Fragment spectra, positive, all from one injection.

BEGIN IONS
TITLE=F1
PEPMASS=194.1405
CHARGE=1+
59.0608 32 C2H7N2+
83.0605 27 C4H7N2+
85.0761 51 C4H9N2+
97.0761 29 C5H9N2+ (loss of C4H7N3)
109.0762 29 C6H9N2+ (loss of C3H7N3)
110.0715 41 C5H8N3+ (loss of C4H8N2)
111.0918 76 C6H11N2+ (loss of C3H5N3)
112.0871 100 C5H10N3+ (loss of C4H6N2)
124.0871 28 C6H10N3+ (loss of C3H6N2)
136.0871 71 C7H10N3+ (loss of C2H6N2)
138.1028 29 C7H12N3+ (loss of C2H4N2)
149.0822 34 C7H9N4+ (loss of C2H7N)
150.1024 22 C8H12N3+ (loss of CH4N2)
151.0997 30
152.1180 24 C8H14N3+ (loss of CH2N2)
153.1133 44 C7H13N4+ (loss of C2H3N)
177.1135 58
194.1405 51 C9H16N5+ (precursor)
END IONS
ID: Ion formula C9H16N5+; adduct and structure open. Retention 456 s.

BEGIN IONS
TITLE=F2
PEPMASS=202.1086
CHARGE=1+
68.0497 4 C4H6N+
83.0606 3
93.0447 5 C5H5N2+
95.0602 3
120.0558 15 C6H6N3+ (loss of C4H6N2)
121.0642 5
121.9663 4
122.0714 5 C6H8N3+ (loss of C4H4N2)
124.0873 3
134.0715 6 C7H8N3+ (loss of C3H4N2)
136.0868 4 C7H10N3+ (loss of C3H2N2)
161.0821 100 C8H9N4+ (loss of C2H3N)
162.0888 10
163.0980 4
175.0978 4
179.0928 17
181.0030 4
202.1089 24 C10H12N5+ (precursor)
END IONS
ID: Ion formula C10H12N5+; adduct and structure open. Retention 344 s.

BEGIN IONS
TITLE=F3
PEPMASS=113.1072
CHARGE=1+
54.0343 20 C3H4N+ (loss of C3H9N)
56.0499 11 C3H6N+ (loss of C3H7N)
58.0655 16 C3H8N+ (loss of C3H5N)
60.0448 22
68.0498 9 C4H6N+ (loss of C2H7N)
70.0528 34
70.0654 100 C4H8N+ (loss of C2H5N)
71.0368 13
71.0605 33 C3H7N2+ (loss of C3H6)
71.0686 8
72.0445 8
72.0810 24 C4H10N+ (loss of C2H3N)
83.0604 45 C4H7N2+ (loss of C2H6)
85.0760 36 C4H9N2+ (loss of C2H4)
95.0603 27
96.0807 61 C6H10N+ (loss of NH3)
97.0760 31 C5H9N2+ (loss of CH4)
113.1072 39 C6H13N2+ (precursor)
END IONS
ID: Likely formula C6H12N2 ([M+H]+, ion C6H13N2+). Retention 422 s.

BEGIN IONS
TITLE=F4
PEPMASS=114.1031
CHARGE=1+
54.0343 19 C3H4N+ (loss of C2H8N2)
55.0547 10 C4H7+ (loss of CH5N3)
56.0499 25 C3H6N+ (loss of C2H6N2)
58.0655 9 C3H8N+ (loss of C2H4N2)
59.0370 18
60.0448 13
67.0294 8
70.0654 55 C4H8N+ (loss of CH4N2)
71.0606 21 C3H7N2+ (loss of C2H5N)
72.0446 8
72.0810 52 C4H10N+ (loss of CH2N2)
73.0762 54 C3H9N2+ (loss of C2H3N)
74.0602 10
83.0605 100 C4H7N2+ (loss of CH5N)
84.0637 10
96.0807 26
97.0760 26 C5H9N2+ (loss of NH3)
114.1027 59 C5H12N3+ (precursor)
END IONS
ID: Ion formula C5H12N3+; adduct and structure open. Retention 360 s.

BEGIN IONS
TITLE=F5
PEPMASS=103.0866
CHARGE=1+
56.0500 4
58.0656 31 C3H8N+ (loss of CH3NO)
59.0608 100 C2H7N2+ (loss of C2H4O)
60.0448 14 C2H6NO+ (loss of C2H5N)
60.0641 7
61.0400 4
62.9294 33
72.0446 2
72.0810 4
73.0762 2
74.0603 2
84.0808 2
85.0761 7 C4H9N2+ (loss of H2O)
86.0601 9 C4H8NO+ (loss of NH3)
86.0964 21
103.0866 8 C4H11N2O+ (precursor)
END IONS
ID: Likely formula C4H10N2O ([M+H]+, ion C4H11N2O+). Retention 319 s.
Candidates for C4H10N2O [M+H]+, with the chance of each: 1,4,5-oxadiazepane, C1COCCNN1 0.06; 2-methyl-1,3,4-oxadiazinane, CC1NNCCO1 0.05; 2,5-dimethyl-1,3,4-oxadiazolidine, CC1NNC(C)O1 0.04; other 0.85

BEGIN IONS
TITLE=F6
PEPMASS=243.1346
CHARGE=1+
57.0703 12 C4H9+
71.0858 9 C5H11+
83.0604 6 C4H7N2+
110.0715 6 C5H8N3+
120.0558 13 C6H6N3+
122.0713 8 C6H8N3+
134.0730 7
136.0871 8 C7H10N3+
161.0821 83 C8H9N4+ (loss of C4H6N2)
162.0910 8
163.0977 8 C8H11N4+ (loss of C4H4N2)
175.0982 6 C9H11N4+ (loss of C3H4N2)
179.0928 29
202.1090 100 C10H12N5+ (loss of C2H3N)
203.1151 13
220.1193 62
221.1224 9
243.1353 32 C12H15N6+ (precursor)
END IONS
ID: Ion formula C12H15N6+; adduct and structure open. This ion alone may not settle the call. Retention 429 s.

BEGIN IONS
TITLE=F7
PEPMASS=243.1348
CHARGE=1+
57.0704 20 C4H9+
71.0858 13 C5H11+
85.1012 9
95.0604 9 C5H7N2+
120.0558 14 C6H6N3+
122.0713 8 C6H8N3+
134.0730 8
136.0873 9 C7H10N3+
161.0821 90 C8H9N4+ (loss of C4H6N2)
162.0888 9
163.0981 7 C8H11N4+ (loss of C4H4N2)
175.0977 7 C9H11N4+ (loss of C3H4N2)
179.0928 31
202.1090 100 C10H12N5+ (loss of C2H3N)
203.1146 15
220.1193 72
221.1223 10
243.1351 36 C12H15N6+ (precursor)
END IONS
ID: Ion formula C12H15N6+; adduct and structure open. This ion alone may not settle the call. Retention 452 s.

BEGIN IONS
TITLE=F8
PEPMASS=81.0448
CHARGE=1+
54.0343 100 C3H4N+ (loss of HCN)
55.0377 6
56.0499 12
81.0448 51 C4H5N2+ (precursor)
END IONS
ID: Likely formula C4H4N2 ([M+H]+, ion C4H5N2+). Retention 408 s.
Candidates for C4H4N2 [M+H]+, with the chance of each: Pyrazine, c1cnccn1 0.22; Pyrimidine, c1cncnc1 0.22; Pyridazine, c1ccnnc1 0.09; other 0.47

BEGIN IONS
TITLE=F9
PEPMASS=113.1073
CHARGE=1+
54.0343 21 C3H4N+ (loss of C3H9N)
56.0499 14 C3H6N+ (loss of C3H7N)
58.0655 13 C3H8N+ (loss of C3H5N)
60.0448 23
68.0497 11 C4H6N+ (loss of C2H7N)
70.0528 39
70.0653 100 C4H8N+ (loss of C2H5N)
71.0368 18
71.0605 35 C3H7N2+ (loss of C3H6)
71.0687 8
72.0445 9
72.0810 26 C4H10N+ (loss of C2H3N)
83.0604 66 C4H7N2+ (loss of C2H6)
85.0760 28 C4H9N2+ (loss of C2H4)
95.0603 25
96.0807 55 C6H10N+ (loss of NH3)
97.0759 34 C5H9N2+ (loss of CH4)
113.1071 40 C6H13N2+ (precursor)
END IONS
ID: Ion formula C6H13N2+; adduct and structure open. Retention 401 s.

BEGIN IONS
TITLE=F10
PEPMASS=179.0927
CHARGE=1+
68.0497 6 C4H6N+
70.0654 4 C4H8N+
81.0448 5 C4H5N2+ (loss of C4H6N2O)
95.0603 26 C5H7N2+ (loss of C3H4N2O)
96.0555 6 C4H6N3+ (loss of C4H5NO)
97.0760 8 C5H9N2+ (loss of C3H2N2O)
110.0713 12 C5H8N3+ (loss of C3H3NO)
111.0916 6 C6H11N2+ (loss of C2N2O)
112.0870 10 C5H10N3+ (loss of C3HNO)
120.0557 6 C6H6N3+ (loss of C2H5NO)
122.0713 6 C6H8N3+ (loss of C2H3NO)
136.0872 12 C7H10N3+ (loss of HNCO)
137.0823 100 C6H9N4+ (loss of C2H2O)
138.0859 7
138.1027 12
139.0978 7
161.0820 5 C8H9N4+ (loss of H2O)
179.0928 14 C8H11N4O+ (precursor)
END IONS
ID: Ion formula C8H11N4O+; adduct and structure open. Retention 400 s.

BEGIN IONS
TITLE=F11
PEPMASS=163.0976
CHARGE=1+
54.0343 29 C3H4N+
81.0448 43 C4H5N2+ (loss of C4H6N2)
82.0526 34
83.0605 27 C4H7N2+ (loss of C4H4N2)
95.0604 19 C5H7N2+ (loss of C3H4N2)
97.0761 14 C5H9N2+ (loss of C3H2N2)
107.0604 11 C6H7N2+ (loss of C2H4N2)
113.9638 23
121.0761 13 C7H9N2+ (loss of CH2N2)
122.0714 100 C6H8N3+ (loss of C2H3N)
123.0667 14 C5H7N4+ (loss of C3H4)
123.0792 42 C6H9N3+•
124.0870 17 C6H10N3+ (loss of C2HN)
131.9744 13
136.0870 28 C7H10N3+ (loss of HCN)
140.0819 11
148.0869 15
163.0977 92 C8H11N4+ (precursor)
END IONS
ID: Ion formula C8H11N4+; adduct and structure open. Retention 317 s.

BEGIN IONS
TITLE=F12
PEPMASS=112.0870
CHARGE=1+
54.0343 3 C3H4N+ (loss of C2H6N2)
56.0500 1 C3H6N+ (loss of C2H4N2)
58.0656 3 C3H8N+ (loss of C2H2N2)
60.0448 3
68.0498 3 C4H6N+ (loss of CH4N2)
70.0528 5
70.0654 22 C4H8N+ (loss of CH2N2)
71.0368 3
71.0606 7 C3H7N2+ (loss of C2H3N)
71.0688 1
72.0810 2 C4H10N+ (loss of CN2)
83.0605 6 C4H7N2+ (loss of CH3N)
85.0761 8 C4H9N2+ (loss of HCN)
89.0020 1
95.0604 6 C5H7N2+ (loss of NH3)
96.0808 7
97.0759 1
112.0870 100 C5H10N3+ (precursor)
END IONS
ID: Ion formula C5H10N3+; adduct and structure open. Retention 415 s.

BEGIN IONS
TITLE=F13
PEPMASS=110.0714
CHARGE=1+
56.0499 3 C3H6N+ (loss of C2H2N2)
67.0294 3 C3H3N2+ (loss of C2H5N)
68.0498 20 C4H6N+ (loss of CH2N2)
69.0450 39 C3H5N2+ (loss of C2H3N)
70.0528 11
70.0654 42 C4H8N+ (loss of CN2)
71.0368 6
81.0448 3 C4H5N2+ (loss of CH3N)
83.0604 9 C4H7N2+ (loss of HCN)
87.0041 34
88.0042 29
89.0019 6
93.0448 4 C5H5N2+ (loss of NH3)
94.0650 4
96.0093 3
97.0095 20
98.0072 4
110.0714 100 C5H8N3+ (precursor)
END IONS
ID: Ion formula C5H8N3+; adduct and structure open. Retention 353 s.

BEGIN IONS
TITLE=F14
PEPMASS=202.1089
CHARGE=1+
72.0811 5
83.0605 4
93.0447 6 C5H5N2+
95.0605 4
120.0558 14 C6H6N3+ (loss of C4H6N2)
121.0641 4
121.9664 5
122.0718 4 C6H8N3+ (loss of C4H4N2)
133.9750 4
134.0715 6 C7H8N3+ (loss of C3H4N2)
161.0821 100 C8H9N4+ (loss of C2H3N)
162.0879 11
163.0980 4 C8H11N4+ (loss of C2HN)
175.0980 6 C9H11N4+ (loss of HCN)
179.0928 19
181.0031 4
187.0981 4
202.1089 26 C10H12N5+ (precursor)
END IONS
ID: Ion formula C10H12N5+; adduct and structure open. Retention 315 s.

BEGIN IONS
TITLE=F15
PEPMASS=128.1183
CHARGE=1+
58.0656 5 C3H8N+ (loss of C3H6N2)
59.0608 11 C2H7N2+ (loss of C4H7N)
60.0448 4
68.0498 3
70.0654 45 C4H8N+ (loss of C2H6N2)
72.0810 16 C4H10N+ (loss of C2H4N2)
83.0605 8 C4H7N2+ (loss of C2H7N)
84.0557 3
84.0808 5 C5H10N+ (loss of CH4N2)
85.0761 30 C4H9N2+ (loss of C2H5N)
86.0601 5
86.0965 2
87.0917 6 C4H11N2+ (loss of C2H3N)
88.0757 3
111.0917 100 C6H11N2+ (loss of NH3)
112.0950 8
113.0709 4
128.1183 12 C6H14N3+ (precursor)
END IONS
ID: Ion formula C6H14N3+; adduct and structure open. Retention 326 s.

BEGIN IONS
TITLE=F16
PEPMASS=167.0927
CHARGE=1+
59.0608 6 C2H7N2+
70.0654 3
72.0810 3
83.0605 4 C4H7N2+ (loss of C3H4N2O)
84.0808 4 C5H10N+ (loss of C2HN3O)
85.0761 4 C4H9N2+ (loss of C3H2N2O)
97.0761 5 C5H9N2+ (loss of C2H2N2O)
98.0713 4
109.0761 12 C6H9N2+ (loss of CH2N2O)
111.0918 13 C6H11N2+ (loss of CN2O)
122.0714 4 C6H8N3+ (loss of CH3NO)
123.0918 3
124.0871 11 C6H10N3+ (loss of HNCO)
125.0823 100 C5H9N4+ (loss of C2H2O)
126.0861 6
126.1024 4
150.1026 8
167.0927 12 C7H11N4O+ (precursor)
END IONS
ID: Likely formula C7H10N4O ([M+H]+, ion C7H11N4O+). Retention 320 s.
Candidates for C7H10N4O [M+H]+, with the chance of each: CC(=O)Nc1nc(C)nc(C)n1 (in silico) 0.06; CC(=O)Nc1nnc(C)c(C)n1 (in silico) 0.05; N-[6-(methylamino)pyrimidin-4-yl]acetamide, CNc1cc(NC(C)=O)ncn1 0.04; other 0.85

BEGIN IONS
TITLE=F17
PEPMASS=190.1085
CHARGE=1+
67.0294 28 C3H3N2+
80.0496 22 C5H6N+
81.0448 12 C4H5N2+
107.0604 16 C6H7N2+ (loss of C3H5N3)
108.0556 22 C5H6N3+ (loss of C4H6N2)
109.0761 21 C6H9N2+ (loss of C3H3N3)
110.0713 30 C5H8N3+ (loss of C4H4N2)
111.0793 12
122.0714 18 C6H8N3+ (loss of C3H4N2)
124.0871 20 C6H10N3+ (loss of C3H2N2)
148.0868 28 C8H10N3+ (loss of CH2N2)
149.0822 100 C7H9N4+ (loss of C2H3N)
150.0891 15
150.1026 16 C8H12N3+ (loss of CN2)
151.0982 18 C7H11N4+ (loss of C2HN)
167.0066 18
173.0822 14 C9H9N4+ (loss of NH3)
190.1084 37 C9H12N5+ (precursor)
END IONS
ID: Ion formula C9H12N5+; adduct and structure open. Retention 385 s.

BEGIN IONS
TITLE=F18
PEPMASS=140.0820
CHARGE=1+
56.0499 7 C3H6N+ (loss of C3H4N2O)
57.0452 6 C2H5N2+ (loss of C4H5NO)
58.0292 13 C2H4NO+ (loss of C4H6N2)
59.0608 7 C2H7N2+ (loss of C4H3NO)
71.0606 5 C3H7N2+ (loss of C3H3NO)
81.0448 6 C4H5N2+ (loss of C2H5NO)
83.0605 5 C4H7N2+ (loss of C2H3NO)
95.0604 5 C5H7N2+ (loss of CH3NO)
97.0761 9 C5H9N2+ (loss of HNCO)
98.0713 100 C4H8N3+ (loss of C2H2O)
99.0553 18 C4H7N2O+ (loss of C2H3N)
99.0746 5
99.0917 6
100.0869 9
113.9638 6
116.9720 12
122.0714 54 C6H8N3+ (loss of H2O)
140.0820 45 C6H10N3O+ (precursor)
END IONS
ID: Likely formula C6H9N3O ([M+H]+, ion C6H10N3O+). Retention 359 s.

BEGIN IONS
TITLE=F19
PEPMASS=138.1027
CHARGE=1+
56.0499 42 C3H6N+ (loss of C4H6N2)
58.0292 10
69.0450 14 C3H5N2+ (loss of C4H7N)
70.0654 14 C4H8N+ (loss of C3H4N2)
81.0448 12 C4H5N2+ (loss of C3H7N)
83.0604 12 C4H7N2+ (loss of C3H5N)
95.0603 24 C5H7N2+ (loss of C2H5N)
96.0555 17 C4H6N3+ (loss of C3H6)
96.0807 11 C6H10N+ (loss of CH2N2)
97.0760 47 C5H9N2+ (loss of C2H3N)
98.0712 100 C4H8N3+ (loss of C3H4)
99.0552 14
111.0553 26
111.0917 11 C6H11N2+ (loss of HCN)
116.9719 17
121.0760 20 C7H9N2+ (loss of NH3)
122.0713 66 C6H8N3+ (loss of CH4)
138.1027 91 C7H12N3+ (precursor)
END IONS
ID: Ion formula C7H12N3+; adduct and structure open. Retention 401 s.

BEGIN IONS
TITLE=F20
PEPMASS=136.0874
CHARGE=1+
54.0343 12 C3H4N+ (loss of C4H6N2)
55.0421 13
56.0499 17 C3H6N+ (loss of C4H4N2)
68.0498 38 C4H6N+ (loss of C3H4N2)
69.0450 16 C3H5N2+ (loss of C4H5N)
81.0448 12 C4H5N2+ (loss of C3H5N)
83.0604 10 C4H7N2+ (loss of C3H3N)
93.0447 77 C5H5N2+ (loss of C2H5N)
94.0526 60 C5H6N2+•
95.0604 69 C5H7N2+ (loss of C2H3N)
96.0556 26 C4H6N3+ (loss of C3H4)
96.0682 35
97.0762 17 C5H9N2+ (loss of C2HN)
109.0761 40 C6H9N2+ (loss of HCN)
110.0714 23 C5H8N3+ (loss of C2H2)
111.0553 16
134.0714 47
136.0873 100 C7H10N3+ (precursor)
END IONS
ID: Ion formula C7H10N3+; adduct and structure open. Retention 407 s.

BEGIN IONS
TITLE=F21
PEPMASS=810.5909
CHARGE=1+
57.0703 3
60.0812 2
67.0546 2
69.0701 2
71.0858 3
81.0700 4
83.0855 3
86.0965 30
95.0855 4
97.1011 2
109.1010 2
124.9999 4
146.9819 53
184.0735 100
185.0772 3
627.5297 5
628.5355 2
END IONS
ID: No annotation. Retention 371 s.

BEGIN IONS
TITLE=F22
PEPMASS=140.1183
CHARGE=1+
56.0499 6 C3H6N+ (loss of C4H8N2)
57.0451 7 C2H5N2+ (loss of C5H9N)
58.0292 12
59.0608 7 C2H7N2+ (loss of C5H7N)
71.0606 4 C3H7N2+ (loss of C4H7N)
81.0448 6 C4H5N2+ (loss of C3H9N)
95.0603 5 C5H7N2+ (loss of C2H7N)
97.0760 8 C5H9N2+ (loss of C2H5N)
98.0712 100 C4H8N3+ (loss of C3H6)
99.0552 18
99.0746 5
99.0916 5 C5H11N2+ (loss of C2H3N)
100.0869 9 C4H10N3+ (loss of C3H4)
113.9637 7
116.9719 12
118.9675 4
122.0713 53
140.1181 13 C7H14N3+ (precursor)
END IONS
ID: Likely formula C7H13N3 ([M+H]+, ion C7H14N3+). Retention 366 s.

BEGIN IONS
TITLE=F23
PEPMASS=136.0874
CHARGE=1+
54.0343 12 C3H4N+ (loss of C4H6N2)
55.0421 14
56.0499 18 C3H6N+ (loss of C4H4N2)
68.0498 36 C4H6N+ (loss of C3H4N2)
69.0450 16 C3H5N2+ (loss of C4H5N)
81.0448 11 C4H5N2+ (loss of C3H5N)
83.0604 9 C4H7N2+ (loss of C3H3N)
93.0447 95 C5H5N2+ (loss of C2H5N)
94.0527 78 C5H6N2+•
95.0605 70 C5H7N2+ (loss of C2H3N)
96.0555 23
96.0682 39
97.0762 17 C5H9N2+ (loss of C2HN)
109.0761 41 C6H9N2+ (loss of HCN)
110.0714 26 C5H8N3+ (loss of C2H2)
111.0553 18
134.0714 61
136.0873 100 C7H10N3+ (precursor)
END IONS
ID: Ion formula C7H10N3+; adduct and structure open. Retention 451 s.

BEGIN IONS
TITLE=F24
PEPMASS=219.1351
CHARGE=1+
59.0608 24 C2H7N2+
70.0654 24 C4H8N+
95.0604 36 C5H7N2+
109.0761 35 C6H9N2+
110.0714 51 C5H8N3+
111.0918 39 C6H11N2+
112.0870 88 C5H10N3+
136.0871 87 C7H10N3+ (loss of C3H5N3)
137.0823 100 C6H9N4+ (loss of C4H6N2)
138.1045 44
151.0999 29
161.0844 36
162.1048 25
177.1160 58
178.1114 84
179.0928 98
202.1093 24 C10H12N5+ (loss of NH3)
219.1359 50 C10H15N6+ (precursor)
END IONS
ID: Ion formula C10H15N6+; adduct and structure open. Retention 383 s.

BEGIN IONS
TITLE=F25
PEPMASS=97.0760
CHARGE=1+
54.0343 6 C3H4N+ (loss of C2H5N)
55.0421 1
56.0374 23
56.0499 32 C3H6N+ (loss of C2H3N)
57.0451 8 C2H5N2+ (loss of C3H4)
57.0533 1
57.0577 3
68.0497 3 C4H6N+ (loss of CH3N)
69.0449 1 C3H5N2+ (loss of C2H4)
70.0654 15 C4H8N+ (loss of HCN)
71.0606 3 C3H7N2+ (loss of C2H2)
72.0446 2
80.0496 11 C5H6N+ (loss of NH3)
81.0448 13 C4H5N2+ (loss of CH4)
82.0526 6
82.0652 3
95.0604 10
97.0761 100 C5H9N2+ (precursor)
END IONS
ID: Ion formula C5H9N2+; adduct and structure open. Retention 429 s.

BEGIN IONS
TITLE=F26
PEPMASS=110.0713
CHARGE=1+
56.0500 2 C3H6N+ (loss of C2H2N2)
68.0498 16 C4H6N+ (loss of CH2N2)
69.0450 30 C3H5N2+ (loss of C2H3N)
70.0528 5
70.0654 25 C4H8N+ (loss of CN2)
71.0368 3
71.0606 2 C3H7N2+ (loss of C2HN)
81.0448 2 C4H5N2+ (loss of CH3N)
82.0526 2
83.0605 7 C4H7N2+ (loss of HCN)
85.0761 2
87.0041 17
88.0042 7
93.0447 4 C5H5N2+ (loss of NH3)
94.0650 3
95.0604 2
97.0096 5
110.0714 100 C5H8N3+ (precursor)
END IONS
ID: Ion formula C5H8N3+; adduct and structure open. Retention 384 s.

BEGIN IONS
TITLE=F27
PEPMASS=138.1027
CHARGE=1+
56.0499 45 C3H6N+ (loss of C4H6N2)
58.0291 14
69.0449 16 C3H5N2+ (loss of C4H7N)
70.0653 13 C4H8N+ (loss of C3H4N2)
81.0448 13 C4H5N2+ (loss of C3H7N)
83.0604 10 C4H7N2+ (loss of C3H5N)
95.0603 20 C5H7N2+ (loss of C2H5N)
96.0555 17 C4H6N3+ (loss of C3H6)
97.0760 45 C5H9N2+ (loss of C2H3N)
98.0712 100 C4H8N3+ (loss of C3H4)
99.0553 14
111.0553 34
111.0917 11 C6H11N2+ (loss of HCN)
116.9719 32
121.0761 18 C7H9N2+ (loss of NH3)
122.0713 65 C6H8N3+ (loss of CH4)
128.9508 10
138.1026 89 C7H12N3+ (precursor)
END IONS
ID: Ion formula C7H12N3+; adduct and structure open. Retention 421 s.

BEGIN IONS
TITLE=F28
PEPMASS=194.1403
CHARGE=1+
59.0608 27 C2H7N2+
70.0654 23 C4H8N+
83.0605 23 C4H7N2+
85.0761 53 C4H9N2+
97.0761 32 C5H9N2+ (loss of C4H7N3)
109.0762 30 C6H9N2+ (loss of C3H7N3)
110.0715 46 C5H8N3+ (loss of C4H8N2)
111.0918 82 C6H11N2+ (loss of C3H5N3)
112.0871 100 C5H10N3+ (loss of C4H6N2)
124.0872 25 C6H10N3+ (loss of C3H6N2)
136.0872 68 C7H10N3+ (loss of C2H6N2)
138.1027 35 C7H12N3+ (loss of C2H4N2)
149.0822 29 C7H9N4+ (loss of C2H7N)
151.0999 31
152.1203 25
153.1156 45
177.1137 54
194.1406 49 C9H16N5+ (precursor)
END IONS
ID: Ion formula C9H16N5+; adduct and structure open. Retention 436 s.

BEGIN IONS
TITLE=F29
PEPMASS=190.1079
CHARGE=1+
67.0293 19 C3H3N2+
80.0496 20 C5H6N+
107.0604 18 C6H7N2+ (loss of C3H5N3)
108.0558 18 C5H6N3+ (loss of C4H6N2)
109.0761 17 C6H9N2+ (loss of C3H3N3)
110.0714 24 C5H8N3+ (loss of C4H4N2)
111.0794 12
121.9662 32
122.0714 15 C6H8N3+ (loss of C3H4N2)
123.9645 17
124.0872 17 C6H10N3+ (loss of C3H2N2)
148.0868 27 C8H10N3+ (loss of CH2N2)
149.0822 100 C7H9N4+ (loss of C2H3N)
150.0893 15 C7H10N4+•
150.1026 13 C8H12N3+ (loss of CN2)
151.0976 16 C7H11N4+ (loss of C2HN)
173.0822 14 C9H9N4+ (loss of NH3)
190.1085 35 C9H12N5+ (precursor)
END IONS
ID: Ion formula C9H12N5+; adduct and structure open. Retention 352 s.

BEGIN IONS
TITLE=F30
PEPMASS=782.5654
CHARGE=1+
57.0704 8 C4H9+
67.0546 3
69.0701 5 C5H9+
71.0732 4
71.0858 7 C5H11+
81.0707 5 C6H9+
83.0855 5 C6H11+
86.0965 43 C5H12N+
95.0856 7 C7H11+
97.1013 3
109.1013 5 C8H13+
146.9819 100 C2H5NaO4P+
184.0735 29
577.5192 4
599.5009 9
600.5056 5
723.4891 4
782.5670 3 C42H82NNaO8P+ (precursor)
END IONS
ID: Best ion formula, uncertain: C42H82NNaO8P+. Retention 335 s.

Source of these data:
Acquired on: Q-Exactive
Study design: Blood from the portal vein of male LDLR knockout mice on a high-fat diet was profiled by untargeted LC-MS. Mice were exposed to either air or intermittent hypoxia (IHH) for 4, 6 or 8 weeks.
Sample metadata: method: C18 reversed-phase, positive mode, Q-Exactive; run type: blank
Title: Mouse Blood Metabolites
Tags: Mouse, Blood
